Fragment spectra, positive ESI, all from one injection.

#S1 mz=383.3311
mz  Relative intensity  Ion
383.3296  100  C27H43O+ precursor
366.3238  14
365.3194  21  C27H41+ loss of H2O
273.2225  9  C19H29O+ loss of C8H14
229.1923  9
201.1637  19  C15H21+ loss of C12H22O
199.1470  8  C15H19+ loss of C12H24O
189.1626  12  C14H21+ loss of C13H22O
187.1478  9  C14H19+ loss of C13H24O
185.1317  8  C14H17+ loss of C13H26O
175.1467  16  C13H19+
173.1308  11
163.1473  8  C12H19+
161.1322  21  C12H17+
159.1146  17
147.1164  13  C11H15+
145.1020  10  C11H13+
135.1171  12  C10H15+
133.1013  17  C10H13+
127.1115  11  C8H15O+
109.1020  11  C8H13+
107.0853  9  C8H11+
ID: Composition C27H43O+; not identified further. Likely class: Steroids and steroid derivatives. Retention time: 357 s.

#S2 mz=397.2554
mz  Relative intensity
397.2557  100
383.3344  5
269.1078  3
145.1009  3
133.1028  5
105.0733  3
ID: No annotation. Retention time: 362 s.

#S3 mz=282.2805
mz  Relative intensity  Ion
282.2793  100  C18H36NO+ precursor
266.2767  2
265.2661  1
264.2675  5  C18H34N+ loss of H2O
262.2519  2
253.2747  2
252.2692  10  C17H34N+ loss of CH2O
211.2067  2  C14H27O+ loss of C4H9N
149.1274  1
107.0872  1
ID: Composition C18H36NO+; not identified further. Retention time: 370 s.

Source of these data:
Organism or sample type: Homo sapiens
Acquired on: maXis
Study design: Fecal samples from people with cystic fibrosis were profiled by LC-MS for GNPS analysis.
Material: feces
Clinical group: cystic fibrosis
Project: CF Fecal study
Keywords: cystic fibrosis, fecal
